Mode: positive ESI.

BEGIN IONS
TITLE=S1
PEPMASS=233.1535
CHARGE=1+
233.1537 100 precursor
191.1431 66 C13H19O+ (loss of C2H2O)
107.0492 39 C7H7O+
79.0544 26 C6H7+
119.0856 15 C9H11+
175.1119 15 C12H15O+ (loss of C3H6O)
145.1013 14 C11H13+ (loss of C4H8O2)
173.1326 13 C13H17+ (loss of C2H4O2)
147.1168 12 C11H15+ (loss of C4H6O2)
131.0856 11 C10H11+
END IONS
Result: The ion is C15H21O2+. RT 627 s.

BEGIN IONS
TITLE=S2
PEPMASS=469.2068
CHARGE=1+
249.1484 100 C15H21O3+
179.1068 55 C11H15O2+
221.1537 42 C14H21O2+
85.0285 41 C4H5O2+
193.0859 34 C11H13O3+
175.0753 33 C11H11O2+
189.0911 31 C12H13O2+
165.0912 22 C10H13O2+
451.1961 22 C23H31O9+ (loss of H2O)
123.0441 22 C7H7O2+
END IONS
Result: The ion is C23H33O10+. RT 629 s.

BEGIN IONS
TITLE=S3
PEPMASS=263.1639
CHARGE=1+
263.1640 100 precursor
147.0805 14 C10H11O+
119.0856 12 C9H11+
161.0962 11 C11H13O+
133.1012 9 C10H13+
189.0912 9 C12H13O2+ (loss of C4H10O)
135.0805 8 C9H11O+
207.1016 8
105.0699 7 C8H9+
203.1430 7 C14H19O+ (loss of C2H4O2)
END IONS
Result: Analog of Rupestonic acid (C=C(C(=O)O)C1CCC(C)C2CC(=O)C(C)=C2C1); mass difference +14.0157, +CH2. 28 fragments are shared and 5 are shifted. So [M+H]+ of C16H22O3. The formula is firmer than the structure. RT 634 s.

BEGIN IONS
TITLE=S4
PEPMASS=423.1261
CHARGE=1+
423.1256 100 precursor
379.1366 20 C17H24NaO8+ (loss of CO2)
319.1152 9 C15H20NaO6+
373.2002 4
405.2253 4
289.0540 3 C9H14NaO9+
81.0700 3 C6H9+
337.1250 3 C15H22NaO7+ (loss of C3H2O3)
93.0699 2 C7H9+
109.1010 2 C8H13+
END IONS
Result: C18H24NaO10+; most likely C18H24O10 as [M+Na]+. No structure assigned. RT 634 s.

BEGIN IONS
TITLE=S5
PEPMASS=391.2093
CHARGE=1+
391.2093 100 precursor
281.1356 23 C13H22NaO5+
149.0235 11 C8H5O3+
345.1680 1 C18H26NaO5+ (loss of C2H6O)
71.0857 1 C5H11+
167.0341 1 C8H7O4+
END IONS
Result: C20H32NaO6+; most likely C20H32O6 as [M+Na]+. No structure assigned. RT 637 s.

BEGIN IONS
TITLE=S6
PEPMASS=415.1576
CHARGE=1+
415.1575 100 precursor
271.0422 66 C9H12NaO8+
371.1680 22 C16H28NaO8+ (loss of CO2)
227.0529 19 C8H12NaO6+
167.0316 7 C6H8NaO4+
329.1576 5 C14H26NaO7+ (loss of C3H2O3)
185.0419 4 C6H10NaO5+
163.1118 4 C11H15O+
161.1325 4 C12H17+
119.0854 4 C9H11+
END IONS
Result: C17H28NaO10+; most likely C17H28O10 as [M+Na]+. No structure assigned. RT 638 s.
Chance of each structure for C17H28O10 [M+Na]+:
CCCCCCCC(=O)OC1OC(COC(=O)CC(=O)O)C(O)C(O)C1O (in silico): 0.12
other: 0.88

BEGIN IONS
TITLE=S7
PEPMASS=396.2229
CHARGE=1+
85.0285 100 C4H5O2+
105.0183 81 C3H5O4+
127.0390 79 C6H7O3+
87.0078 38 C3H3O3+
97.0285 33 C5H5O2+
109.0285 32 C6H5O2+
119.0856 25 C9H11+
145.0496 24 C6H9O4+
231.0501 21
81.0337 20 C5H5O+
END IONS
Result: C17H34NO9+; most likely C17H30O9 as [M+NH4]+. No structure assigned. Likely class: Fatty Acyls. RT 658 s.
Chance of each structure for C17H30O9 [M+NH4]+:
CCCCCCCCOC1OC(COC(=O)CC(=O)O)C(O)C(O)C1O (in silico): 0.17
other: 0.83

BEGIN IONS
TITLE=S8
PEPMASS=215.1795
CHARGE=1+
215.1797 100 precursor
131.0856 32 C10H11+ (loss of C6H12)
159.1170 27 C12H15+ (loss of C4H8)
173.1325 26 C13H17+ (loss of C3H6)
145.1013 23 C11H13+ (loss of C5H10)
133.1012 18 C10H13+ (loss of C6H10)
95.0856 13 C7H11+
187.1480 12 C14H19+ (loss of C2H4)
119.0856 11 C9H11+ (loss of C7H12)
105.0700 10 C8H9+
END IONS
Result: The ion is C16H23+. RT 661 s.

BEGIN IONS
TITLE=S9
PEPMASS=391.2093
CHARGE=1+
391.2089 100 precursor
149.0235 17 C8H5O3+
305.1718 16 C16H26NaO4+ (loss of C4H6O2)
151.0390 3 C8H7O3+
109.1013 2 C8H13+
71.0858 2 C5H11+
93.0700 2 C7H9+
173.1168 2 C9H17O3+
167.0339 1 C8H7O4+
95.0855 1 C7H11+
END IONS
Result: C20H32NaO6+; most likely C20H32O6 as [M+Na]+. No structure assigned. RT 672 s.
Chance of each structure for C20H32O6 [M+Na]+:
C=C(C)C(=O)OCCCCCCCCOC(=O)C1CCC(C(=O)O)CC1: 0.06
Rhomotoxin, CC1(O)CC23CC(O)C4(O)C(C5OC5C4(C)C)C(C)(O)C2CCC1C3O: 0.04
C=C(C)C(=O)OCCCCCC(C)(CCCCOC(=O)C(=C)C)C(=O)O: 0.03
other: 0.87

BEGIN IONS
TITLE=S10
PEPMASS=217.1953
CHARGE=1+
217.1953 100 precursor
133.1012 36 C10H13+ (loss of C6H12)
161.1326 32 C12H17+ (loss of C4H8)
119.0856 27 C9H11+ (loss of C7H14)
147.1169 26 C11H15+ (loss of C5H10)
121.1012 25 C9H13+ (loss of C7H12)
135.1168 25 C10H15+ (loss of C6H10)
95.0855 23 C7H11+
81.0700 22 C6H9+
93.0699 21 C7H9+
END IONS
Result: The ion is C16H25+. RT 690 s.

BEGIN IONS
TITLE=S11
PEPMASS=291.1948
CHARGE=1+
291.1951 100 precursor
107.0492 71 C7H7O+
149.0962 51 C10H13O+
93.0699 49 C7H9+
95.0855 38 C7H11+
107.0855 35 C8H11+
81.0700 34 C6H9+
79.0544 33 C6H7+
119.0855 30 C9H11+
109.1012 29 C8H13+
END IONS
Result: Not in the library, but it fragments like FA 18:4;O offset by -2.0157 = -H2. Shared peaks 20, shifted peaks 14. So [M+H]+ of C18H26O3. Most simply two fewer hydrogens (one more ring or double bond), position undetermined. The link is tentative. RT 756 s.

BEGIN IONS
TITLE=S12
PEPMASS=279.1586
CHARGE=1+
149.0235 100 C8H5O3+
81.0700 51 C6H9+
95.0856 42 C7H11+
93.0700 26 C7H9+
109.1012 22 C8H13+
219.0572 18
107.0854 16 C8H11+
105.0699 16 C8H9+
79.0544 16 C6H7+
91.0542 15 C7H7+
END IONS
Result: The ion is C16H23O4+. RT 760 s.

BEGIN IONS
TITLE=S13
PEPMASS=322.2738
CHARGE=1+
97.1012 100 C7H13+
125.0961 94 C8H13O+
107.0855 76 C8H11+
276.2036 71
126.0994 61
98.1045 51
79.0544 51 C6H7+
93.0699 44 C7H9+
81.0700 43 C6H9+
108.0888 41
END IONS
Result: The ion is C20H36NO2+. RT 760 s.

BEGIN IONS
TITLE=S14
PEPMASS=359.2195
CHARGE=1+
359.2183 100 precursor
341.2088 50 C20H30NaO3+ (loss of H2O)
95.0856 14 C7H11+
109.1012 9 C8H13+
341.3034 9
81.0699 9 C6H9+
83.0853 8 C6H11+
121.1007 6 C9H13+
71.0858 5 C5H11+
97.1010 3 C7H13+
END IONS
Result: C20H32NaO4+; most likely C20H32O4 as [M+Na]+. No structure assigned. RT 793 s.
Chance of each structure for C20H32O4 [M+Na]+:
PGB1, CCCCCC(O)C=CC1=C(CCCCCCC(=O)O)C(=O)CC1: 0.24
CC1CCC2(C)C(CO)=CCCC2C1(C)CCC(=CC(=O)O)CO: 0.04
other: 0.72

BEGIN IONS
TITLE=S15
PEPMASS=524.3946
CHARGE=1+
95.0856 100 C7H11+
524.3947 99 precursor
384.2748 90 C21H38NO5+
320.2220 62 C19H30NO3+
492.3685 41 C29H50NO5+ (loss of CH4O)
292.2267 16 C18H30NO2+
109.1013 15 C8H13+
81.0702 14 C6H9+
93.0700 12 C7H9+
107.0853 10 C8H11+
END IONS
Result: The ion is C30H54NO6+. RT 819 s.

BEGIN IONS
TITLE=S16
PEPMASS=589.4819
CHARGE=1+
95.0855 100 C7H11+
81.0701 95 C6H9+
589.4811 71 precursor
93.0700 59 C7H9+
109.1012 58 C8H13+
121.1013 48 C9H13+
135.1172 39 C10H15+
83.0857 36 C6H11+
79.0543 35 C6H7+
107.0853 35 C8H11+
END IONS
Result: The ion is C37H65O5+. Likely class: Glycerolipids. RT 863 s.

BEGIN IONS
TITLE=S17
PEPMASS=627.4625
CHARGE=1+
219.1745 100 C15H23O+
335.2578 63 C21H35O3+
275.2004 47 C18H27O2+
609.4524 45 C39H61O5+ (loss of H2O)
81.0700 38 C6H9+
93.0700 37 C7H9+
79.0545 35 C6H7+
107.0854 33 C8H11+
95.0854 31 C7H11+
91.0542 26 C7H7+
END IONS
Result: Tentative composition C39H63O6+. RT 872 s.

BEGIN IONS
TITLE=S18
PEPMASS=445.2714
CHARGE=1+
155.0104 100 C3H8O5P+
183.0418 98 C5H12O5P+
98.9842 67 H4O4P+
81.0700 8 C6H9+
263.2371 6 C18H31O+
95.0857 5 C7H11+
END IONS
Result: The ion is C23H42O6P+. Another ion of the same compound would help confirm this. RT 886 s.

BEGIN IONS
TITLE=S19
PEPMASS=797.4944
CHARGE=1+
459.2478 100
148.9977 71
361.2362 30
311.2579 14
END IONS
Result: Unassigned. RT 902 s.

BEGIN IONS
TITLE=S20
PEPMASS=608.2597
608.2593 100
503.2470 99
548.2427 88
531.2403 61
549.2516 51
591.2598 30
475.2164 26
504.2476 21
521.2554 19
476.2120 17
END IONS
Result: Not annotated. RT 916 s.

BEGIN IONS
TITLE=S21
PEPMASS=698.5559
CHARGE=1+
264.2684 100 C18H34N+
518.4934 19 C34H64NO2+
252.2687 16 C17H34N+
520.5099 4 C34H66NO2+
END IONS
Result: [M+H]+ of HexCer 18:1;O2/16:1, C40H75NO8 (rule-based lipid annotation). RT 919 s.

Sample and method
Organism or sample type: Solanum lycopersicum
Acquired on: Q Exactive
Time: 1 days post planting
Extract: methanol-water (1:1)
Method: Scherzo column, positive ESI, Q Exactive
Material: Seedling
Study: Tomato Endophyte Positive Mode
